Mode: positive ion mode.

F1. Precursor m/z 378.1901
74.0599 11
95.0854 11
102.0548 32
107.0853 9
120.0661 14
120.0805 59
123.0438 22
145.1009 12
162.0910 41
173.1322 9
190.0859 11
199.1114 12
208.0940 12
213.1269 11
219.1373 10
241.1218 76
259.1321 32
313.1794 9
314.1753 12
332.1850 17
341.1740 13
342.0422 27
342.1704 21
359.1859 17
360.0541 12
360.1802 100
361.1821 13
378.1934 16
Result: Likely formula C20H27NO6 ([M+H]+, ion C20H28NO6+). Observed at 4.2 min.
Peak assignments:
- 74.0599 = C3H8NO+
- 95.0854 = C7H11+
- 102.0548 = C4H8NO2+
- 107.0853 = C8H11+
- 120.0661 = C4H10NO3+
- 120.0805 = C8H10N+
- 123.0438 = C7H7O2+
- 145.1009 = C11H13+
- 162.0910 = C10H12NO+
- 173.1322 = C13H17+
- 190.0859 = C11H12NO2+
- 199.1114 = C14H15O+
- 213.1269 = C15H17O+
- 219.1373 = C14H19O2+
- 241.1218 = C16H17O2+
- 259.1321 = C16H19O3+
- 314.1753 = C19H24NO3+
- 332.1850 = C19H26NO4+
- 342.1704 = C20H24NO4+
- 360.1802 = C20H26NO5+
- 378.1934 = C20H28NO6+ (precursor)

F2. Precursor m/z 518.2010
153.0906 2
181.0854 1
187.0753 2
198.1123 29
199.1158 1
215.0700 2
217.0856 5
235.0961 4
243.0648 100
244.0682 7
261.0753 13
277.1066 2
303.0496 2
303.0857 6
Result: Tentative composition C26H32NO10+. Another ion of the same compound would help confirm this. Observed at 4.3 min.
Peak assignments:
- 198.1123 = C10H16NO3+
- 217.0856 = C13H13O3+
- 243.0648 = C14H11O4+
- 261.0753 = C14H13O5+
- 303.0857 = C16H15O6+

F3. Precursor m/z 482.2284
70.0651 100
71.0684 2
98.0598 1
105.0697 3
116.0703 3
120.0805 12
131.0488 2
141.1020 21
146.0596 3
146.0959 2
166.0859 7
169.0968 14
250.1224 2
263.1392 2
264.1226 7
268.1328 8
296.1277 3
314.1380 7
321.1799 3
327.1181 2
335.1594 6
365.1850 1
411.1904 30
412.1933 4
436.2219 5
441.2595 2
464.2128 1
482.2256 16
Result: Likely formula C26H31N3O6 ([M+H]+, ion C26H32N3O6+). Observed at 4.3 min.
Peak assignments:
- 70.0651 = C4H8N+
- 120.0805 = C8H10N+
- 141.1020 = C7H13N2O+
- 166.0859 = C9H12NO2+
- 169.0968 = C8H13N2O2+
- 264.1226 = C14H18NO4+
- 268.1328 = C17H18NO2+
- 314.1380 = C18H20NO4+
- 335.1594 = C17H23N2O5+
- 411.1904 = C23H27N2O5+
- 436.2219 = C25H30N3O4+
- 482.2256 = C26H32N3O6+ (precursor)

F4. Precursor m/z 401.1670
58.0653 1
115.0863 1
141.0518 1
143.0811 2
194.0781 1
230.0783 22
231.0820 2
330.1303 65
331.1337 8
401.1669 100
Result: Likely formula C19H26N2O6 ([M+Na]+, ion C19H26N2NaO6+). Observed at 4.3 min.
Peak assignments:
- 230.0783 = C11H13NNaO3+
- 330.1303 = C16H21NNaO5+
- 401.1669 = C19H26N2NaO6+ (precursor)
Chance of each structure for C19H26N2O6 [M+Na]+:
- CC(=O)NC(Cc1ccccc1)C(=O)OC(C(=O)NC(C)C(=O)O)C(C)C (in silico): 12%
- none of these: 88%

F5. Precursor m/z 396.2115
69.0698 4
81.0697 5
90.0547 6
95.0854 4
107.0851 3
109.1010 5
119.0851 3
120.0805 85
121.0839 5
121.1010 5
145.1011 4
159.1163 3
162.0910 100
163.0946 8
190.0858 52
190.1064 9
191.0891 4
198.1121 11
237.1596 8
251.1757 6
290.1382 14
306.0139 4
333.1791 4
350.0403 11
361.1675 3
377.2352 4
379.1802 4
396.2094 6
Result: Likely formula C19H26N2O6 ([M+NH4]+, ion C19H30N3O6+). Observed at 4.3 min.
Peak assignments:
- 81.0697 = C6H9+
- 90.0547 = C3H8NO2+
- 95.0854 = C7H11+
- 109.1010 = C8H13+
- 120.0805 = C8H10N+
- 121.1010 = C9H13+
- 162.0910 = C10H12NO+
- 190.0858 = C11H12NO2+
- 190.1064 = C8H16NO4+
- 198.1121 = C10H16NO3+
- 237.1596 = C13H21N2O2+
- 251.1757 = C14H23N2O2+
- 290.1382 = C16H20NO4+
- 396.2094 = C19H30N3O6+ (precursor)

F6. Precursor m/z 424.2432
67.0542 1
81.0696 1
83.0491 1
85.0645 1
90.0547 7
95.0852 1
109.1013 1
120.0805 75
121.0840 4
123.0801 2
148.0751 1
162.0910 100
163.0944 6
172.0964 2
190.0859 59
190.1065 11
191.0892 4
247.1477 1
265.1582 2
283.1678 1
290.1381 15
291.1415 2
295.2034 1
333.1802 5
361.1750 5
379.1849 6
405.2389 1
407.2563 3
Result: Likely formula C21H30N2O6 ([M+NH4]+, ion C21H34N3O6+). Observed at 4.3 min.
Peak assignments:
- 90.0547 = C3H8NO2+
- 120.0805 = C8H10N+
- 162.0910 = C10H12NO+
- 190.0859 = C11H12NO2+
- 190.1065 = C8H16NO4+
- 290.1381 = C16H20NO4+
- 333.1802 = C18H25N2O4+
- 361.1750 = C19H25N2O5+
- 379.1849 = C19H27N2O6+

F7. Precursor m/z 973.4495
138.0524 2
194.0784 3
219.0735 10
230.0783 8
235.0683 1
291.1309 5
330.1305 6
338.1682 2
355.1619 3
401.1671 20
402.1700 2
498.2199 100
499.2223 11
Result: Unknown. Observed at 4.3 min.

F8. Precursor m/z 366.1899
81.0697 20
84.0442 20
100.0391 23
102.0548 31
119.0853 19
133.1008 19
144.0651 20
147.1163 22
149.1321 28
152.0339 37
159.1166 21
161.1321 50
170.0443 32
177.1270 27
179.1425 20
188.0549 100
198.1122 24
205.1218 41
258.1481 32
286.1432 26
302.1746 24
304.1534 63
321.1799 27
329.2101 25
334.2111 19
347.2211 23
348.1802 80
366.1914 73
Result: Likely formula C19H27NO6 ([M+H]+, ion C19H28NO6+). Observed at 4.4 min.
Peak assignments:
- 81.0697 = C6H9+
- 84.0442 = C4H6NO+
- 100.0391 = C4H6NO2+
- 102.0548 = C4H8NO2+
- 119.0853 = C9H11+
- 133.1008 = C10H13+
- 144.0651 = C6H10NO3+
- 147.1163 = C11H15+
- 149.1321 = C11H17+
- 152.0339 = C7H6NO3+
- 159.1166 = C12H15+
- 161.1321 = C12H17+
- 170.0443 = C7H8NO4+
- 177.1270 = C12H17O+
- 179.1425 = C12H19O+
- 188.0549 = C7H10NO5+
- 198.1122 = C10H16NO3+
- 205.1218 = C13H17O2+
- 258.1481 = C16H20NO2+
- 286.1432 = C17H20NO3+
- 302.1746 = C18H24NO3+
- 304.1534 = C17H22NO4+
- 348.1802 = C19H26NO5+
- 366.1914 = C19H28NO6+ (precursor)

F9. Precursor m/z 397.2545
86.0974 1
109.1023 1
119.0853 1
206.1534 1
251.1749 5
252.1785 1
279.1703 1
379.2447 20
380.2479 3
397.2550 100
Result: Likely formula C20H38O6 ([M+Na]+, ion C20H38NaO6+). Observed at 4.4 min.
Peak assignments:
- 379.2447 = C20H36NaO5+
- 397.2550 = C20H38NaO6+ (precursor)

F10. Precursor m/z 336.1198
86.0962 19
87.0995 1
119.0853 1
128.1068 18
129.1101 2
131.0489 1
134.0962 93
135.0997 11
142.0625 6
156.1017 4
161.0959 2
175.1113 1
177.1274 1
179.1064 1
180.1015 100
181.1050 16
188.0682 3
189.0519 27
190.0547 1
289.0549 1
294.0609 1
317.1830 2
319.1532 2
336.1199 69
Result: Likely formula C18H19NO4 ([M+Na]+, ion C18H19NNaO4+). Another ion of the same compound would help confirm this. Observed at 4.4 min.
Peak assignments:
- 86.0962 = C5H12N+
- 128.1068 = C7H14NO+
- 134.0962 = C9H12N+
- 142.0625 = C8H9NNa+
- 156.1017 = C8H14NO2+
- 180.1015 = C10H14NO2+
- 189.0519 = C9H10NaO3+
- 336.1199 = C18H19NNaO4+ (precursor)

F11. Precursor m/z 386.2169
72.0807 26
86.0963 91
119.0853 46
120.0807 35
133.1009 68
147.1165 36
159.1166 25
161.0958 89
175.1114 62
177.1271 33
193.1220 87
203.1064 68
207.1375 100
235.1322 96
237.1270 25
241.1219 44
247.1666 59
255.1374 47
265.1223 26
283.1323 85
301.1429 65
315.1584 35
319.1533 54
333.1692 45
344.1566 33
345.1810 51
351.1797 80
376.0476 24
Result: Ion formula C19H32NO7+; adduct and structure open. Observed at 4.4 min.
Peak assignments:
- 119.0853 = C9H11+
- 133.1009 = C10H13+
- 147.1165 = C11H15+
- 159.1166 = C12H15+
- 161.0958 = C11H13O+
- 175.1114 = C12H15O+
- 177.1271 = C12H17O+
- 193.1220 = C12H17O2+
- 203.1064 = C13H15O2+
- 207.1375 = C13H19O2+
- 235.1322 = C14H19O3+
- 237.1270 = C17H17O+
- 241.1219 = C16H17O2+
- 255.1374 = C17H19O2+
- 283.1323 = C18H19O3+
- 301.1429 = C18H21O4+
- 315.1584 = C19H23O4+
- 319.1533 = C18H23O5+
- 333.1692 = C19H25O5+
- 351.1797 = C19H27O6+

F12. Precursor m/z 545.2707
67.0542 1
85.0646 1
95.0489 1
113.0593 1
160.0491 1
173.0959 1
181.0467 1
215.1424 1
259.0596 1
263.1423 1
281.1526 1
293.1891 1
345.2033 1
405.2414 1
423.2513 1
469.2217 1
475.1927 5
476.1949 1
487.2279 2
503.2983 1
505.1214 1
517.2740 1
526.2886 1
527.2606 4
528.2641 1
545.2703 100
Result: Likely formula C28H42O9 ([M+Na]+, ion C28H42NaO9+). Observed at 4.5 min.
Peak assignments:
- 67.0542 = C5H7+
- 85.0646 = C5H9O+
- 95.0489 = C6H7O+
- 113.0593 = C6H9O2+
- 160.0491 = C8H9NaO2+•
- 173.0959 = C12H13O+
- 181.0467 = C7H10NaO4+
- 215.1424 = C15H19O+
- 259.0596 = C14H11O5+
- 263.1423 = C19H19O+
- 281.1526 = C19H21O2+
- 293.1891 = C21H25O+
- 345.2033 = C19H30NaO4+
- 405.2414 = C27H33O3+
- 423.2513 = C27H35O4+
- 475.1927 = C23H32NaO9+
- 487.2279 = C25H36NaO8+
- 527.2606 = C28H40NaO8+
- 545.2703 = C28H42NaO9+ (precursor)

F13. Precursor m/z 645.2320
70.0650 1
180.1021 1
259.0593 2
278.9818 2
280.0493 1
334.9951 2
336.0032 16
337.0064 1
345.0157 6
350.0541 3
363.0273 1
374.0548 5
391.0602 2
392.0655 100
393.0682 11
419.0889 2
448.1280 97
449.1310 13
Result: Unassigned. Observed at 4.5 min.

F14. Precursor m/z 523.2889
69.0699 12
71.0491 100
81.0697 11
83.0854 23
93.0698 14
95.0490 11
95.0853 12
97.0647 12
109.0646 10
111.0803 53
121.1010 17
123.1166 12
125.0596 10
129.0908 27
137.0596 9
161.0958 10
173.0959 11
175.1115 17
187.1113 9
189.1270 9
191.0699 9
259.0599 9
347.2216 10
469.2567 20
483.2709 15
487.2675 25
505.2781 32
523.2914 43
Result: Ion formula C28H43O9+; adduct and structure open. Observed at 4.5 min.
Peak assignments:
- 69.0699 = C5H9+
- 71.0491 = C4H7O+
- 81.0697 = C6H9+
- 83.0854 = C6H11+
- 93.0698 = C7H9+
- 95.0490 = C6H7O+
- 95.0853 = C7H11+
- 97.0647 = C6H9O+
- 109.0646 = C7H9O+
- 111.0803 = C7H11O+
- 121.1010 = C9H13+
- 123.1166 = C9H15+
- 125.0596 = C7H9O2+
- 129.0908 = C7H13O2+
- 137.0596 = C8H9O2+
- 161.0958 = C11H13O+
- 173.0959 = C12H13O+
- 175.1115 = C12H15O+
- 187.1113 = C13H15O+
- 189.1270 = C13H17O+
- 191.0699 = C11H11O3+
- 259.0599 = C14H11O5+
- 347.2216 = C21H31O4+
- 469.2567 = C28H37O6+
- 487.2675 = C28H39O7+
- 505.2781 = C28H41O8+
- 523.2914 = C28H43O9+ (precursor)

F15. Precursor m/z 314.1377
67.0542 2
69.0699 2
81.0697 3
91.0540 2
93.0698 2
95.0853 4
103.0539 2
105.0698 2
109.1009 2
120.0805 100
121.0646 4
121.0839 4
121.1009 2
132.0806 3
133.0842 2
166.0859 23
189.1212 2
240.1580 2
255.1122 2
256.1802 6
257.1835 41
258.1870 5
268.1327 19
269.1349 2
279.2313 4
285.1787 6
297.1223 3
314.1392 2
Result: Likely formula C18H19NO4 ([M+H]+, ion C18H20NO4+). Observed at 4.6 min.
Peak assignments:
- 95.0853 = C7H11+
- 120.0805 = C8H10N+
- 121.0646 = C8H9O+
- 166.0859 = C9H12NO2+
- 268.1327 = C17H18NO2+
- 314.1392 = C18H20NO4+ (precursor)
Chance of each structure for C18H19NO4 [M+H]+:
- O=C(NC(Cc1ccccc1)C(=O)O)C(O)Cc1ccccc1 (in silico): 14%
- O=C(O)C(Cc1ccccc1)NC1OC(=O)C2C3C=CC(C3)C12: 5%
- none of these: 81%

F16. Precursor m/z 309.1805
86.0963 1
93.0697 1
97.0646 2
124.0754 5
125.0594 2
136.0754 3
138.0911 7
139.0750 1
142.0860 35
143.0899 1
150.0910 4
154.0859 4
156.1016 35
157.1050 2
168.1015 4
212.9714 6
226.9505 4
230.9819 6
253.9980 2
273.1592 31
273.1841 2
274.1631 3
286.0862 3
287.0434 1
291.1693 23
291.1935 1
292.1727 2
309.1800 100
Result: Tentative composition C16H25N2O4+. Observed at 4.6 min.
Peak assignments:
- 97.0646 = C6H9O+
- 124.0754 = C7H10NO+
- 125.0594 = C7H9O2+
- 136.0754 = C8H10NO+
- 138.0911 = C8H12NO+
- 142.0860 = C7H12NO2+
- 150.0910 = C9H12NO+
- 154.0859 = C8H12NO2+
- 156.1016 = C8H14NO2+
- 168.1015 = C9H14NO2+
- 273.1592 = C16H21N2O2+
- 291.1693 = C16H23N2O3+
- 309.1800 = C16H25N2O4+ (precursor)

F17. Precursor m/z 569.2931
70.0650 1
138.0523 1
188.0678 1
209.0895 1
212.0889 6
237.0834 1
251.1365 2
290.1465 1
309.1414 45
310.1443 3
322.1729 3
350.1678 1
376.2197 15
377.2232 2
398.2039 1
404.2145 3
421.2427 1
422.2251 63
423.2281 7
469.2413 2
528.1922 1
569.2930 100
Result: Likely formula C28H42N4O7 ([M+Na]+, ion C28H42N4NaO7+). Class: Polypeptides. Observed at 4.7 min.
Peak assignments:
- 212.0889 = C8H15NNaO4+
- 309.1414 = C13H22N2NaO5+
- 322.1729 = C14H25N3NaO4+
- 376.2197 = C18H31N3NaO4+
- 404.2145 = C19H31N3NaO5+
- 422.2251 = C19H33N3NaO6+
- 569.2930 = C28H42N4NaO7+ (precursor)

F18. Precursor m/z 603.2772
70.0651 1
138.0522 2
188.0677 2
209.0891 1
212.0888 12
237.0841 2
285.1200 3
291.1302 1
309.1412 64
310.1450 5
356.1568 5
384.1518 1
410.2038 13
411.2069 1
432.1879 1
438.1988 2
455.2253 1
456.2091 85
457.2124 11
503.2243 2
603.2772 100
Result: Likely formula C31H40N4O7 ([M+Na]+, ion C31H40N4NaO7+). Class: Carboxylic acids and derivatives. Another ion of the same compound would help confirm this. Observed at 4.9 min.
Peak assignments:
- 212.0888 = C8H15NNaO4+
- 309.1412 = C13H22N2NaO5+
- 356.1568 = C17H23N3NaO4+
- 410.2038 = C21H29N3NaO4+
- 456.2091 = C22H31N3NaO6+
- 603.2772 = C31H40N4NaO7+ (precursor)

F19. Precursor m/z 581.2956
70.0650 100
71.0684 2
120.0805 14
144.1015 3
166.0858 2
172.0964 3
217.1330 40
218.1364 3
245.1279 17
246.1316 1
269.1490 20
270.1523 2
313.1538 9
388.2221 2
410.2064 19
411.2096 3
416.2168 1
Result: Likely formula C31H40N4O7 ([M+H]+, ion C31H41N4O7+). Observed at 4.9 min.
Peak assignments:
- 70.0650 = C4H8N+
- 120.0805 = C8H10N+
- 217.1330 = C13H17N2O+
- 245.1279 = C14H17N2O2+
- 269.1490 = C13H21N2O4+
- 313.1538 = C18H21N2O3+
- 410.2064 = C23H28N3O4+

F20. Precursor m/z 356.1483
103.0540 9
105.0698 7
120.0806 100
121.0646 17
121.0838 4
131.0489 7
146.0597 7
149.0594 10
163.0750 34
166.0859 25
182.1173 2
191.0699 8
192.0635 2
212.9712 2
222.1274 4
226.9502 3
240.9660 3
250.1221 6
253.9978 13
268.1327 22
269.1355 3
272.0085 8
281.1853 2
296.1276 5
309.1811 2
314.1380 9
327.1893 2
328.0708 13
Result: Ion formula C20H22NO5+; adduct and structure open. Observed at 5.0 min.
Peak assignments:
- 103.0540 = C8H7+
- 105.0698 = C8H9+
- 120.0806 = C8H10N+
- 121.0646 = C8H9O+
- 131.0489 = C9H7O+
- 146.0597 = C9H8NO+
- 149.0594 = C9H9O2+
- 163.0750 = C10H11O2+
- 166.0859 = C9H12NO2+
- 191.0699 = C11H11O3+
- 222.1274 = C16H16N+
- 250.1221 = C17H16NO+
- 268.1327 = C17H18NO2+
- 296.1276 = C18H18NO3+
- 314.1380 = C18H20NO4+

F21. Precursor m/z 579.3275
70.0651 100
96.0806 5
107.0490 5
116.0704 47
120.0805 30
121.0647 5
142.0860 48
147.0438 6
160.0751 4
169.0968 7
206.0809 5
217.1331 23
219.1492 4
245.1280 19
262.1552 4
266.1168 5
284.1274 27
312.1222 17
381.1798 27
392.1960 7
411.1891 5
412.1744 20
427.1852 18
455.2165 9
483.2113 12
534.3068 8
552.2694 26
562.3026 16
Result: Likely formula C31H39N5O5 ([M+NH4]+, ion C31H43N6O5+). Observed at 5.4 min.
Peak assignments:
- 70.0651 = C4H8N+
- 96.0806 = C6H10N+
- 107.0490 = C7H7O+
- 116.0704 = C5H10NO2+
- 120.0805 = C8H10N+
- 121.0647 = C8H9O+
- 142.0860 = C7H12NO2+
- 147.0438 = C9H7O2+
- 160.0751 = C10H10NO+
- 169.0968 = C8H13N2O2+
- 206.0809 = C11H12NO3+
- 217.1331 = C13H17N2O+
- 219.1492 = C13H19N2O+
- 245.1280 = C14H17N2O2+
- 262.1552 = C14H20N3O2+
- 266.1168 = C17H16NO2+
- 284.1274 = C17H18NO3+
- 312.1222 = C18H18NO4+
- 381.1798 = C22H25N2O4+
- 392.1960 = C23H26N3O3+
- 412.1744 = C21H24N4O5+•
- 427.1852 = C21H25N5O5+•
- 534.3068 = C30H40N5O4+
- 562.3026 = C31H40N5O5+

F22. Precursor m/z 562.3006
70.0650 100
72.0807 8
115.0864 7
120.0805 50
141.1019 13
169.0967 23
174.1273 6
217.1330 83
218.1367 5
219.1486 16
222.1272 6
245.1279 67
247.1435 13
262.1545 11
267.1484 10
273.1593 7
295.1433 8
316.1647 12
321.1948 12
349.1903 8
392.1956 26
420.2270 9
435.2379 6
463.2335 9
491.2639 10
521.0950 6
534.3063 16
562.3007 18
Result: Likely formula C31H39N5O5 ([M+H]+, ion C31H40N5O5+). Class: Carboxylic acids and derivatives. Observed at 5.5 min.
Peak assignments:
- 70.0650 = C4H8N+
- 72.0807 = C4H10N+
- 115.0864 = C5H11N2O+
- 120.0805 = C8H10N+
- 141.1019 = C7H13N2O+
- 169.0967 = C8H13N2O2+
- 174.1273 = C12H16N+
- 217.1330 = C13H17N2O+
- 219.1486 = C13H19N2O+
- 222.1272 = C16H16N+
- 245.1279 = C14H17N2O2+
- 247.1435 = C14H19N2O2+
- 262.1545 = C14H20N3O2+
- 267.1484 = C17H19N2O+
- 273.1593 = C16H21N2O2+
- 295.1433 = C18H19N2O2+
- 316.1647 = C17H22N3O3+
- 321.1948 = C21H25N2O+
- 349.1903 = C22H25N2O2+
- 392.1956 = C23H26N3O3+
- 420.2270 = C25H30N3O3+
- 435.2379 = C25H31N4O3+
- 463.2335 = C26H31N4O4+
- 491.2639 = C28H35N4O4+
- 534.3063 = C30H40N5O4+
- 562.3007 = C31H40N5O5+ (precursor)

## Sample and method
Organism or sample type: Alternaria
Mass spectrometer: Q Exactive
Study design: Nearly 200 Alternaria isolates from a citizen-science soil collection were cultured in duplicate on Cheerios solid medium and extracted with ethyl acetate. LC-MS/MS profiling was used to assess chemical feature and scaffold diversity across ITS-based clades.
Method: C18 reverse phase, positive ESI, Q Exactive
Extract: ethyl acetate
Material: fungal culture extract
Time: 3 weeks
Project: Chemical and Genetic Fungal Diversity
